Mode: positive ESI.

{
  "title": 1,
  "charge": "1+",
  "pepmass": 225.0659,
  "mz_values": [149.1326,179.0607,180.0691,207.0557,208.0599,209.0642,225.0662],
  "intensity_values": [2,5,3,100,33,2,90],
  "ion": ["","C12H7N2+ (CH2O2 lost)","","C13H7N2O+ (H2O lost)","","","C13H9N2O2+ precursor"]
}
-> C13H8N2O2, seen as [M+H]+; assigned to phenazine-1-carboxylic acid, O=C(O)c1cccc2nc3ccccc3nc12. Class: Diazanaphthalenes. Retention time: 3.9 min.
Candidates for C13H8N2O2 [M+H]+, with the chance of each: 0.95 phenazine-1-carboxylic acid, O=C(O)c1cccc2nc3ccccc3nc12; 0.05 not listed

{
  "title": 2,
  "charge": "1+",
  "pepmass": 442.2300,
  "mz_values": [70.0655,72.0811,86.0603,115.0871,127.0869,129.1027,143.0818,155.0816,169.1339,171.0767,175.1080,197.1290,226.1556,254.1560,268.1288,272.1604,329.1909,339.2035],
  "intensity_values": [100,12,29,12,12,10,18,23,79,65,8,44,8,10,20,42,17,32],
  "ion": ["C4H8N+","C4H10N+","C4H8NO+","C5H11N2O+","C6H11N2O+","C6H13N2O+","C6H11N2O2+","C7H11N2O2+","C9H17N2O+","C7H11N2O3+","C7H15N2O3+","C10H17N2O2+","C11H20N3O2+","","C12H18N3O4+","C12H22N3O4+","","C16H27N4O4+"]
}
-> Likely formula C19H31N5O7 ([M+H]+, ion C19H32N5O7+). Class: Polypeptides. Retention time: 0.6 min.

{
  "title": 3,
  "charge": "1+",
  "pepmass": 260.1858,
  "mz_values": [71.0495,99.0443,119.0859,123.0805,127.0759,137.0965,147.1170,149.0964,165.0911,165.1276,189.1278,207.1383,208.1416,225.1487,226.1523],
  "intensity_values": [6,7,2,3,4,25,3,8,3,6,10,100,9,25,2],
  "ion": ["","","C9H11+","C8H11O+","","C9H13O+","C11H15+","C10H13O+","C10H13O2+ (C3H13NO2 lost)","C11H17O+ (C2H9NO3 lost)","C13H17O+ (H9NO3 lost)","C13H19O2+ (2 H2O + NH3 lost)","","C13H21O3+ (H2O + NH3 lost)",""]
}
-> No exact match. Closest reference: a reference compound, CC(C)(O)C1CC=C(CCO)C(O)C1 ([M+NH4]+ 218.1751), shifted by +42.0106 (+C2H2O). So [M+NH4]+ of C13H22O4. The formula is firmer than the structure. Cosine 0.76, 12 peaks. Retention time: 3.0 min.

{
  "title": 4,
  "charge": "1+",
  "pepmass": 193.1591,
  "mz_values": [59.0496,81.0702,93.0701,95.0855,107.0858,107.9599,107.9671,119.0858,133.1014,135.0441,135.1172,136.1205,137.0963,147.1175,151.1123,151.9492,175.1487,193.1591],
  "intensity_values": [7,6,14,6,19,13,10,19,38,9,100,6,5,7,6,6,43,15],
  "ion": ["C3H7O+","C6H9+","C7H9+","C7H11+ (C6H10O lost)","C8H11+ (C5H10O lost)","","","C9H11+ (C4H10O lost)","C10H13+ (C3H8O lost)","","C10H15+ (C3H6O lost)","","C9H13O+ (C4H8 lost)","C11H15+ (C2H6O lost)","C10H15O+ (C3H6 lost)","","C13H19+ (H2O lost)","C13H21O+ precursor"]
}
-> The ion is C13H21O+. Retention time: 3.8 min.

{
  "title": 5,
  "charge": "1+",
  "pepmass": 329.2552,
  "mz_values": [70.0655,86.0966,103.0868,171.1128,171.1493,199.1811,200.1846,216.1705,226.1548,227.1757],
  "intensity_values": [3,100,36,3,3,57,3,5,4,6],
  "ion": ["","C5H12N+","C4H11N2O+","","","C11H23N2O+","","C10H22N3O2+","C11H20N3O2+","C12H23N2O2+"]
}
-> Likely formula C16H32N4O3 ([M+H]+, ion C16H33N4O3+). Retention time: 2.3 min.

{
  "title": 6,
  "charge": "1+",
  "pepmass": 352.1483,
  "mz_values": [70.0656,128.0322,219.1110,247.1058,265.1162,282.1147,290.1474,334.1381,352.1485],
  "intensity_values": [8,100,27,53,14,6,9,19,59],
  "ion": ["C4H8N+","C3H7NNaO3+","C10H16N2NaO2+","C11H16N2NaO3+","C11H18N2NaO4+ (C3H5NO2 lost)","","C13H21N3NaO3+ (CH2O3 lost)","C14H21N3NaO5+ (H2O lost)","C14H23N3NaO6+ precursor"]
}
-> Likely formula C14H23N3O6 ([M+Na]+, ion C14H23N3NaO6+). Retention time: 1.5 min.

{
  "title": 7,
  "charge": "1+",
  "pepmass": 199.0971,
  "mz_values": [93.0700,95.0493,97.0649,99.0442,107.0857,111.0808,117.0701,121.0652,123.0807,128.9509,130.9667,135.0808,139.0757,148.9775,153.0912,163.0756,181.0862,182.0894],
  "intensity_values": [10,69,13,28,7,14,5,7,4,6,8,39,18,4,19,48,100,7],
  "ion": ["","C6H7O+","","","","","","","","","","C9H11O+ (CH2O2 + H2O lost)","C8H11O2+ (C2H4O2 lost)","","C9H13O2+ (CH2O2 lost)","C10H11O2+ (2 H2O lost)","C10H13O3+ (H2O lost)",""]
}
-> Level 3: related to the [M+H-2H2O]+ ion of Quinic acid, O=C(O)C1(O)CC(O)C(O)C(O)C1, with +C3H6 (+42.0470 Da). Ion formula C10H15O4+. Treat the relationship as a lead only. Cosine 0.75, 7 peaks. Retention time: 2.1 min.

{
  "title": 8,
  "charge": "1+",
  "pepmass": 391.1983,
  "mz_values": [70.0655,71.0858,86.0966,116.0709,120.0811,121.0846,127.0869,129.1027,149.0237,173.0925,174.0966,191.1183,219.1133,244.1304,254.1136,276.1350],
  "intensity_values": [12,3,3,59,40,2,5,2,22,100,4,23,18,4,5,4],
  "ion": ["C4H8N+","","","C5H10NO2+","C8H10N+","","C6H11N2O+","","C8H5O3+","C7H13N2O3+","","C11H15N2O+","C12H15N2O2+","C10H18N3O4+","C11H16N3O4+","C14H18N3O3+"]
}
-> Likely formula C19H26N4O5 ([M+H]+, ion C19H27N4O5+). Class: Polypeptides. Retention time: 2.0 min.
Candidates for C19H26N4O5 [M+H]+, with the chance of each: 0.22 CC(NC(=O)C(N)Cc1ccccc1)C(=O)NCC(=O)N1CCCC1C(=O)O (in silico); 0.78 not listed

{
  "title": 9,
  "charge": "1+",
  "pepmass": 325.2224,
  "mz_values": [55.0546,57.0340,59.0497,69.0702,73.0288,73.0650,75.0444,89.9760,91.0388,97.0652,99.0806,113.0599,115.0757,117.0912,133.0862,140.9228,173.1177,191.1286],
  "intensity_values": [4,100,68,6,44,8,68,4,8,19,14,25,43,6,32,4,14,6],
  "ion": ["","C3H5O+","C3H7O+","C5H9+","C3H5O2+","C4H9O+","C3H7O2+","","C3H7O3+","C6H9O+","C6H11O+","C6H9O2+","C6H11O2+","C6H13O2+","C6H13O3+","","C9H17O3+","C9H19O4+"]
}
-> Likely formula C15H32O7 ([M+H]+, ion C15H33O7+). Retention time: 2.7 min.
Candidates for C15H32O7 [M+H]+, with the chance of each: 0.12 CC(O)COCC(COCC(C)OCC(C)O)OCC(C)O; 0.05 CC(O)COC(C)COCC(O)COC(C)COC(C)CO; 0.83 not listed

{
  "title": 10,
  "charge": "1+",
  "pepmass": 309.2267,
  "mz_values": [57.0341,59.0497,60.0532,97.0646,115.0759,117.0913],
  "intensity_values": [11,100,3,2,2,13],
  "ion": ["C3H5O+","C3H7O+","","","","C6H13O2+"]
}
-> Likely formula C15H32O6 ([M+H]+, ion C15H33O6+). Class: Organooxygen compounds. Retention time: 3.2 min.
Candidates for C15H32O6 [M+H]+, with the chance of each: 0.28 PPG (5), CC(O)COC(C)COC(C)COC(C)COC(C)CO; 0.08 CC(O)COCC(C)OC(C)COCC(C)OC(C)CO; 0.04 CC(O)COC(C)COCC(C)OCC(C)OCC(C)O; 0.03 OCCCOCCCOCCCOCCCOCCCO; 0.57 not listed

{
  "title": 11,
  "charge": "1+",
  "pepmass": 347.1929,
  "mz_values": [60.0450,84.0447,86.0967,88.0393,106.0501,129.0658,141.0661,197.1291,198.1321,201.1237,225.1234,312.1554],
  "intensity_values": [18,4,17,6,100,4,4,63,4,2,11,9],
  "ion": ["C2H6NO+","C4H6NO+","C5H12N+","C3H6NO2+","C3H8NO3+","C5H9N2O2+","","C10H17N2O2+","","","C11H17N2O3+","C14H22N3O5+ (H2O + NH3 lost)"]
}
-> Likely formula C14H23N3O6 ([M+NH4]+, ion C14H27N4O6+). Retention time: 1.5 min.
Candidates, with the chance of each: 0.05 Gln-Ile-Ser, CCC(C)C(NC(=O)C(N)CCC(N)=O)C(=O)NC(CO)C(=O)O as [M+H]+; 0.05 Gln-Leu-Ser, CC(C)CC(NC(=O)C(N)CCC(N)=O)C(=O)NC(CO)C(=O)O as [M+H]+; 0.04 CC(C)CC(NC(=O)C1CCC(=O)N1)C(=O)NC(CO)C(=O)O as [M+NH4]+ (in silico); 0.86 not listed

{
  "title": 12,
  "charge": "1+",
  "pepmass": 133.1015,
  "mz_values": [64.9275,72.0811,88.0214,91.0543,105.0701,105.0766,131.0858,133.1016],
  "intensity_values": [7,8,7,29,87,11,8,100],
  "ion": ["","","","C7H7+ (C3H6 lost)","C8H9+ (C2H4 lost)","","","C10H13+ precursor"]
}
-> The ion is C10H13+. Retention time: 3.5 min.

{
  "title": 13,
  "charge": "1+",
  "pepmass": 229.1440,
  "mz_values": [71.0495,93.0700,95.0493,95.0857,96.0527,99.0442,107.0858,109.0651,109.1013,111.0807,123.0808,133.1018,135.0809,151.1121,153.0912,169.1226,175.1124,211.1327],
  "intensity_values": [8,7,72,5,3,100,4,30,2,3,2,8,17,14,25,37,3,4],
  "ion": ["C4H7O+","C7H9+","C6H7O+","C7H11+","","C5H7O2+","","C7H9O+","","","","C10H13+ (C2H8O4 lost)","C9H11O+ (C3H10O3 lost)","C10H15O+ (C2H6O3 lost)","C9H13O2+ (C3H8O2 lost)","C10H17O2+ (C2H4O2 lost)","","C12H19O3+ (H2O lost)"]
}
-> Likely formula C12H20O4 ([M+H]+, ion C12H21O4+). Retention time: 2.2 min.

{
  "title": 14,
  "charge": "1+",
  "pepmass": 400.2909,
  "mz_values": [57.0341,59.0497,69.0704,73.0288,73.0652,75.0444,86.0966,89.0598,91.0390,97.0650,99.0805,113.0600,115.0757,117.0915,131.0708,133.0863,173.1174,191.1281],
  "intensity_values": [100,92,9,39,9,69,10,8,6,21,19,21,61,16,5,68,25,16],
  "ion": ["C3H5O+","C3H7O+","C5H9+","C3H5O2+","C4H9O+","C3H7O2+","","C4H9O2+","C3H7O3+","C6H9O+","C6H11O+","C6H9O2+","C6H11O2+","C6H13O2+","C6H11O3+","C6H13O3+","C9H17O3+","C9H19O4+"]
}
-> Likely formula C18H38O8 ([M+NH4]+, ion C18H42NO8+). Class: Organooxygen compounds. Retention time: 3.1 min.

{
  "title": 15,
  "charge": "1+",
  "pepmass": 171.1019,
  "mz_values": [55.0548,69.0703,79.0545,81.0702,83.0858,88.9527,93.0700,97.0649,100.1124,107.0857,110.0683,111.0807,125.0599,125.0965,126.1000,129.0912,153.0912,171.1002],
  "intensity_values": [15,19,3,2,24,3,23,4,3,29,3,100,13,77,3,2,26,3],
  "ion": ["C4H7+","C5H9+","C6H7+ (C3H8O3 lost)","C6H9+ (C3H6O3 lost)","C6H11+ (C3H4O3 lost)","","C7H9+ (C2H6O3 lost)","C6H9O+ (C3H6O2 lost)","","C8H11+ (CH2O2 + H2O lost)","","C7H11O+ (C2H4O2 lost)","C7H9O2+ (C2H6O lost)","C8H13O+ (CH2O2 lost)","","","C9H13O2+ (H2O lost)","C9H15O3+ precursor"]
}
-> Level 3: related to the [M+H]+ ion of 6-[(2Z)-pent-2-en-1-yl]oxan-2-one, CCC=CCC1CCCC(=O)O1, with +O -CH2 (+1.9793 Da). That gives C9H14O3 ([M+H]+). The scaffold is a hypothesis. Retention time: 2.4 min.

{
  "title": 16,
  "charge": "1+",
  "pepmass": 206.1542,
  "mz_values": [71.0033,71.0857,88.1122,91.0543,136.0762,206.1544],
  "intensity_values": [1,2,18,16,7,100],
  "ion": ["","C5H11+","C5H14N+","C7H7+","C8H10NO+ (C5H10 lost)","C13H20NO+ precursor"]
}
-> Likely formula C13H19NO ([M+H]+, ion C13H20NO+). Class: Benzene and substituted derivatives. Retention time: 4.4 min.
Candidates for C13H19NO [M+H]+, with the chance of each: 0.09 N-pentyl-2-phenylacetamide, CCCCCNC(=O)Cc1ccccc1; 0.07 N-(2-methylbutyl)-2-phenylacetamide, CCC(C)CNC(=O)Cc1ccccc1; 0.84 not listed

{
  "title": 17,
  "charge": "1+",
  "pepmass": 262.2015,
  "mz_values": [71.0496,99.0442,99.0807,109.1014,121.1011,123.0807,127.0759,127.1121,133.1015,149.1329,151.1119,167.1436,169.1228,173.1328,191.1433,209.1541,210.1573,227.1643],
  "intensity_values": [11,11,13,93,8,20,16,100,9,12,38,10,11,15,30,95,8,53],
  "ion": ["C4H7O+","C5H7O2+","C6H11O+","C8H13+","C9H13+","C8H11O+","C7H11O2+","C8H15O+","C10H13+","C11H17+","C10H15O+","C11H19O+ (C2H9NO3 lost)","C10H17O2+ (C3H11NO2 lost)","C13H17+ (H11NO4 lost)","C13H19O+ (H9NO3 lost)","C13H21O2+ (2 H2O + NH3 lost)","","C13H23O3+ (H2O + NH3 lost)"]
}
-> Likely formula C13H24O4 ([M+NH4]+, ion C13H28NO4+). Retention time: 2.8 min.
Candidates for C13H24O4 [M+NH4]+, with the chance of each: 0.11 CC(=O)CCC(O)C1(C)CCC(C(C)(C)O)O1; 0.89 not listed

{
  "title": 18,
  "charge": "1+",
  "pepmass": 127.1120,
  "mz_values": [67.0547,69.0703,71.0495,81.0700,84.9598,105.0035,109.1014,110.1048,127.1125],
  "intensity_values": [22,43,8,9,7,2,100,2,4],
  "ion": ["C5H7+ (C3H8O lost)","C5H9+ (C3H6O lost)","C4H7O+ (C4H8 lost)","C6H9+ (C2H6O lost)","","","C8H13+ (H2O lost)","","C8H15O+ precursor"]
}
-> The ion is C8H15O+. Retention time: 2.9 min.

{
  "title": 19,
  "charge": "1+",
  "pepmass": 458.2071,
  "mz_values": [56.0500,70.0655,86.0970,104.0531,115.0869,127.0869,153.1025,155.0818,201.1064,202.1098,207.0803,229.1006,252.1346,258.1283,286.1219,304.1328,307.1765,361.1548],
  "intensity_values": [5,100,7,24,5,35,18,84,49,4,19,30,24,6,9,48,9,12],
  "ion": ["C3H6N+","C4H8N+","C5H12N+","C4H10NS+","C5H11N2O+","C6H11N2O+","C8H13N2O+","C7H11N2O2+","C9H17N2OS+","","","","C12H18N3O3+","C11H20N3O2S+","C12H20N3O3S+","C12H22N3O4S+","C15H23N4O3+","C14H25N4O5S+ (C5H7NO lost)"]
}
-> Likely formula C19H31N5O6S ([M+H]+, ion C19H32N5O6S+). Class: Polypeptides. Retention time: 1.1 min.
Candidates for C19H31N5O6S [M+H]+, with the chance of each: 0.09 CSCCC(NC(=O)C1CCCN1C(=O)CNC(=O)C1CCCN1)C(=O)NCC(=O)O (in silico); 0.04 CSCCC(NC(=O)C1CCCN1C(=O)C1CCCN1C(=O)CN)C(=O)NCC(=O)O (in silico); 0.87 not listed

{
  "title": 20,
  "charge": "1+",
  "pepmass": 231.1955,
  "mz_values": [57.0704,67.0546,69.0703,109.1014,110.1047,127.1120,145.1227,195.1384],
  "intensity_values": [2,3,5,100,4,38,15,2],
  "ion": ["","","C5H9+","C8H13+","","C8H15O+","C8H17O2+ (C5H10O lost)",""]
}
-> Likely formula C13H26O3 ([M+H]+, ion C13H27O3+). Class: Fatty Acyls. Retention time: 4.2 min.

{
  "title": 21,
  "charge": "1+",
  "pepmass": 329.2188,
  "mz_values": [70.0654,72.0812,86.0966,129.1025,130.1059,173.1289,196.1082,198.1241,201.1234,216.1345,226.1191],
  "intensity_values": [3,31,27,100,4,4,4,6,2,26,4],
  "ion": ["","C4H10N+","C5H12N+","C6H13N2O+","","","","C9H16N3O2+","","C9H18N3O3+","C10H16N3O3+"]
}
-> Likely formula C15H28N4O4 ([M+H]+, ion C15H29N4O4+). Retention time: 1.7 min.
Candidates for C15H28N4O4 [M+H]+, with the chance of each: 0.11 CCC(C)C(N)C(=O)NC(CO)C(=O)N1CCCC1C(=O)NC (in silico); 0.89 not listed

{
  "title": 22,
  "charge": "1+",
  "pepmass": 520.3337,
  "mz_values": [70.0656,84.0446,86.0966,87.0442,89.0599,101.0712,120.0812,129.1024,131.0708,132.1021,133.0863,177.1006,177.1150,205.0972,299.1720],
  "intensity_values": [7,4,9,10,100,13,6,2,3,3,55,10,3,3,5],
  "ion": ["","","","C4H7O2+","C4H9O2+","","","","","","C6H13O3+","","","","C12H27O8+"]
}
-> The ion is C22H50NO12+. Class: Organooxygen compounds. Retention time: 2.7 min.

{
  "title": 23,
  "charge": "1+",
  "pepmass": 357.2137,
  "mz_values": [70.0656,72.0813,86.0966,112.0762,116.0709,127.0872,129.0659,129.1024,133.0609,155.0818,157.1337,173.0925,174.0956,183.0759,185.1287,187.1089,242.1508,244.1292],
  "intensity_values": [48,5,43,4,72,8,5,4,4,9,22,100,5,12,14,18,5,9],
  "ion": ["C4H8N+","C4H10N+","C5H12N+","","C5H10NO2+","C6H11N2O+","C5H9N2O2+","","","C7H11N2O2+","C8H17N2O+","C7H13N2O3+","","C8H11N2O3+","C9H17N2O2+","C8H15N2O3+","C11H20N3O3+","C10H18N3O4+"]
}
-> Likely formula C16H28N4O5 ([M+H]+, ion C16H29N4O5+). Class: Polypeptides. Retention time: 1.1 min.
Candidates for C16H28N4O5 [M+H]+, with the chance of each: 0.10 CC(C)CC(NC(=O)C(C)N)C(=O)NCC(=O)N1CCCC1C(=O)O (in silico); 0.90 not listed

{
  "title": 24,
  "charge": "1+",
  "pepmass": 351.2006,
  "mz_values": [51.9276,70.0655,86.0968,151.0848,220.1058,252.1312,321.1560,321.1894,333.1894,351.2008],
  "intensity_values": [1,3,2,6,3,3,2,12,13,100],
  "ion": ["","C4H8N+","C5H12N+","C6H12N2NaO+","C9H15N3NaO2+","C10H19N3NaO3+ (C5H9NO lost)","","C14H26N4NaO3+ (CH2O lost)","C15H26N4NaO3+ (H2O lost)","C15H28N4NaO4+ precursor"]
}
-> Likely formula C15H28N4O4 ([M+Na]+, ion C15H28N4NaO4+). Retention time: 1.8 min.

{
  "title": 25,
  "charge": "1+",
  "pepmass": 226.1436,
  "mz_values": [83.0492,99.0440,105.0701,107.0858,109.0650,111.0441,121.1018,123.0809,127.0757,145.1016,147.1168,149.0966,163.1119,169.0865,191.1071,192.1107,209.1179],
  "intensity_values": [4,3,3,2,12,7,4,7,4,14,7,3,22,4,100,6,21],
  "ion": ["C5H7O+","","","","C7H9O+","C6H7O2+","","C8H11O+","","C11H13+ (CH7NO3 lost)","C11H15+ (CH5NO3 lost)","","C11H15O+ (CH5NO2 lost)","","C12H15O2+ (H2O + NH3 lost)","","C12H17O3+ (NH3 lost)"]
}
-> The ion is C12H20NO3+. Retention time: 3.3 min.

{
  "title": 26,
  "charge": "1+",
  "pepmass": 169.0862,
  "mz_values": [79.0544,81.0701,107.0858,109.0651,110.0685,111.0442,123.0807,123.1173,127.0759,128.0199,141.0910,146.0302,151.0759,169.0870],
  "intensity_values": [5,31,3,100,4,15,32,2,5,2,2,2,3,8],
  "ion": ["C6H7+ (C3H6O3 lost)","C6H9+ (C3H4O3 lost)","C8H11+ (CH2O3 lost)","C7H9O+ (C2H4O2 lost)","","C6H7O2+ (C3H6O lost)","C8H11O+ (CH2O2 lost)","","C7H11O2+ (C2H2O lost)","","C8H13O2+ (CO lost)","","C9H11O2+ (H2O lost)","C9H13O3+ precursor"]
}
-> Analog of 4-hydroxy-3-methylbenzoic acid (Cc1cc(C(=O)O)ccc1O); mass difference +16.0313, +CH4. Formula C9H12O3, [M+H]+. The link is tentative. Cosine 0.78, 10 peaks. Retention time: 2.3 min.

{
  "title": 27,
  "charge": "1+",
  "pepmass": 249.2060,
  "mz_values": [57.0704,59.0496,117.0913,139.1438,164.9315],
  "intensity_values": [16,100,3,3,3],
  "ion": ["C4H9+","C3H7O+","","",""]
}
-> Likely formula C13H28O4 ([M+H]+, ion C13H29O4+). Class: Organooxygen compounds. Retention time: 4.3 min.
Candidates for C13H28O4 [M+H]+, with the chance of each: 0.11 Tri(propylene glycol) butyl ether, CCCCOCC(C)OCC(C)OCC(C)O; 0.04 2-[2-(2-butoxypropoxy)propoxy]propan-1-ol, CCCCOC(C)COC(C)COC(C)CO; 0.03 3-[3-(3-butoxypropoxy)propoxy]propan-1-ol, CCCCOCCCOCCCOCCCO; 0.82 not listed

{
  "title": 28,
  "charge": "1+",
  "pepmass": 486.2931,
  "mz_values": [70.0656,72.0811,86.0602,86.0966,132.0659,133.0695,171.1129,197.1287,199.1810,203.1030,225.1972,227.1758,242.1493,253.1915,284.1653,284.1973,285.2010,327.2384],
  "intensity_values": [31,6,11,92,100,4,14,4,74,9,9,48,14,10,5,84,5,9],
  "ion": ["C4H8N+","C4H10N+","C4H8NO+","C5H12N+","C5H10NO3+","","C8H15N2O2+","C10H17N2O2+","C11H23N2O+","C8H15N2O4+","C13H25N2O+","C12H23N2O2+","C11H20N3O3+","C14H25N2O2+","","C14H26N3O3+","","C16H31N4O3+"]
}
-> Likely formula C22H39N5O7 ([M+H]+, ion C22H40N5O7+). Class: Polypeptides. Retention time: 2.3 min.

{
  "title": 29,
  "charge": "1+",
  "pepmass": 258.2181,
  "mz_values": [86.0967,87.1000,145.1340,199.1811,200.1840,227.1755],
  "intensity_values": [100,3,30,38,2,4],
  "ion": ["C5H12N+","","C7H17N2O+","C11H23N2O+ (C2H5NO lost)","",""]
}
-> Likely formula C13H27N3O2 ([M+H]+, ion C13H28N3O2+). Retention time: 2.0 min.
Candidates for C13H27N3O2 [M+H]+, with the chance of each: 0.10 CNC(=O)C(CC(C)C)NC(=O)C(N)CC(C)C; 0.04 CNC(=O)C(NC(=O)C(N)CC(C)C)C(C)(C)C; 0.86 not listed

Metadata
Organism: Homo sapiens
MS platform: Q Exactive
Sample metadata: treatment: no bleaching (control); method: C18 LC-MS/MS positive mode DDA, Q Exactive; material: tooth crown (enamel and dentin)
Data set: phase 3 300 human teeth samples
Accession: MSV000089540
